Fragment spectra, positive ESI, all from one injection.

{"spectrum": 1, "precursor": 425.1809, "z": "1+", "masses": [227.106, 241.122, 245.117, 273.112, 287.127, 297.112, 301.143, 315.123, 319.117, 329.138, 333.133, 347.149, 365.160, 375.144, 390.163, 393.155, 407.171, 408.172], "heights": [54.4, 54.1, 63.4, 63.1, 87.8, 62.5, 69.5, 76.7, 58.4, 88.8, 75.4, 100.0, 55.1, 85.1, 60.9, 70.3, 72.1, 61.5], "ion": ["C15H15O2+", "C16H17O2+", "C15H17O3+", "C16H17O4+", "C17H19O4+", "C18H17O4+", "C18H21O4+", "C18H19O5+", "C17H19O6+", "C19H21O5+", "C18H21O6+", "C19H23O6+", "", "C20H23O7+", "", "", "", ""]}
Ion C21H29O9+, likely [M+H]+ of C21H28O9; structure open. (p = 0.92). Retention 6.2 min.

{"spectrum": 2, "precursor": 368.1707, "z": "1+", "masses": [138.091, 216.102, 248.128, 258.112, 276.123, 290.139, 291.123, 294.134, 305.138, 308.150, 318.134, 333.133, 333.170, 336.144, 350.161, 351.144, 351.180, 368.171], "heights": [100.0, 13.1, 10.3, 21.5, 30.9, 11.6, 11.8, 10.7, 16.1, 15.1, 30.0, 17.4, 26.4, 34.3, 33.0, 33.2, 20.1, 35.9], "ion": ["C8H12NO+", "C13H14NO2+", "C14H18NO3+", "C15H16NO3+", "C15H18NO4+", "C16H20NO4+", "C16H19O5+", "", "C17H21O5+", "", "C17H20NO5+", "C18H21O6+", "", "C17H22NO6+", "", "C18H23O7+", "", "C18H26NO7+ precursor"]}
Composition C18H26NO7+; not identified further. (p = 0.97). Retention 6.3 min.

{"spectrum": 3, "precursor": 405.1546, "z": "1+", "masses": [267.102, 281.117, 285.112, 299.128, 313.107, 313.143, 327.123, 327.159, 341.138, 345.133, 345.170, 355.118, 359.149, 359.185, 373.128, 387.144, 387.180, 405.154], "heights": [14.8, 14.7, 19.3, 21.3, 15.4, 16.6, 20.8, 18.1, 13.3, 27.2, 12.4, 11.9, 16.1, 14.0, 21.0, 21.5, 20.3, 100.0], "ion": ["C17H15O3+", "C18H17O3+", "C17H17O4+", "C18H19O4+", "C18H17O5+", "C19H21O4+", "C19H19O5+", "C20H23O4+", "C20H21O5+", "C19H21O6+", "", "C20H19O6+", "C20H23O6+", "", "C20H21O7+", "C21H23O7+", "", "C21H25O8+ precursor"]}
Composition C21H25O8+; not identified further. (p = 1.00). Retention 6.3 min.

{"spectrum": 4, "precursor": 389.1598, "z": "1+", "masses": [227.106, 241.122, 251.107, 255.101, 255.138, 269.117, 283.133, 297.112, 297.148, 311.128, 315.123, 325.143, 329.138, 343.154, 357.134, 371.149, 371.186, 389.159], "heights": [14.8, 17.6, 15.7, 18.5, 14.3, 23.8, 25.5, 19.3, 15.2, 27.1, 14.9, 14.4, 31.5, 25.3, 23.6, 26.3, 19.9, 100.0], "ion": ["C15H15O2+", "C16H17O2+", "C17H15O2+", "C16H15O3+", "C17H19O2+", "C17H17O3+", "C18H19O3+", "C18H17O4+", "C19H21O3+", "C19H19O4+", "C18H19O5+", "C20H21O4+", "C19H21O5+", "C20H23O5+", "", "C21H23O6+", "", "C21H25O7+ precursor"]}
Composition C21H25O7+; not identified further. (p = 1.00). Retention 6.3 min.

{"spectrum": 5, "precursor": 349.1648, "z": "1+", "masses": [187.112, 201.091, 215.106, 229.086, 229.122, 243.101, 243.138, 257.117, 261.112, 271.096, 271.133, 289.107, 289.143, 303.122, 303.159, 317.098, 331.154, 349.165], "heights": [25.4, 30.5, 36.6, 38.3, 36.5, 42.7, 31.5, 30.7, 25.3, 35.0, 44.7, 40.7, 45.9, 27.3, 36.1, 44.3, 50.4, 100.0], "ion": ["C13H15O+", "C13H13O2+", "C14H15O2+", "C14H13O3+", "C15H17O2+", "C15H15O3+", "C16H19O2+", "C16H17O3+", "C15H17O4+", "C16H15O4+", "C17H19O3+", "C16H17O5+", "C17H21O4+", "C17H19O5+", "C18H23O4+", "", "C19H23O5+", "C19H25O6+ precursor"]}
Composition C19H25O6+; not identified further. (p = 1.00). Retention 6.3 min.

{"spectrum": 6, "precursor": 305.1385, "z": "1+", "masses": [157.101, 171.080, 171.117, 185.096, 189.091, 199.112, 203.107, 213.091, 217.086, 217.122, 227.106, 231.101, 245.081, 245.117, 259.133, 273.112, 287.128, 305.138], "heights": [39.8, 28.5, 35.8, 49.3, 32.0, 43.2, 31.0, 33.8, 36.7, 37.0, 35.5, 47.6, 46.3, 81.8, 42.2, 36.0, 33.7, 100.0], "ion": ["C12H13+", "C12H11O+", "C13H15+", "C13H13O+", "C12H13O2+", "C14H15O+", "C13H15O2+", "C14H13O2+", "C13H13O3+", "C14H17O2+", "C15H15O2+", "C14H15O3+", "C14H13O4+", "C15H17O3+", "C16H19O3+", "C16H17O4+", "C17H19O4+", "C17H21O5+ precursor"]}
Composition C17H21O5+; not identified further. (p = 1.00). Retention 6.3 min.

{"spectrum": 7, "precursor": 409.1861, "z": "1+", "masses": [229.086, 257.117, 271.096, 271.132, 285.112, 285.148, 289.107, 303.122, 313.143, 317.138, 331.117, 331.154, 349.128, 359.149, 377.123, 377.161, 391.175, 409.186], "heights": [48.4, 51.8, 65.2, 50.3, 63.0, 52.9, 52.4, 60.6, 55.3, 59.5, 64.8, 83.8, 70.7, 56.3, 60.1, 48.6, 68.0, 100.0], "ion": ["C14H13O3+", "C16H17O3+", "", "C17H19O3+", "", "C18H21O3+", "C16H17O5+", "C17H19O5+", "C19H21O4+", "C18H21O5+", "C18H19O6+", "C19H23O5+", "C18H21O7+", "C20H23O6+", "", "", "C21H27O7+", "C21H29O8+ precursor"]}
Ion C21H29O8+, likely [M+H]+ of C21H28O8; structure open. (p = 0.92). Retention 6.3 min.

{"spectrum": 8, "precursor": 258.1701, "z": "1+", "masses": [111.080, 113.059, 119.085, 121.101, 177.127, 178.122, 195.138, 198.099, 205.122, 223.133, 241.143], "heights": [36.6, 100.0, 3.5, 7.3, 9.7, 11.5, 10.5, 3.4, 7.5, 27.2, 15.0], "ion": ["C7H11O+", "C6H9O2+", "", "C9H13+", "C12H17O+", "C11H16NO+", "C12H19O2+", "", "C13H17O2+", "C13H19O3+", "C13H21O4+"]}
Composition C13H24NO4+; not identified further. (p = 1.00). Retention 6.4 min.

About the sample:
Acquired on: Orbitrap Fusion Lumos
Method: positive mode, MS2, Orbitrap Fusion Lumos
Material: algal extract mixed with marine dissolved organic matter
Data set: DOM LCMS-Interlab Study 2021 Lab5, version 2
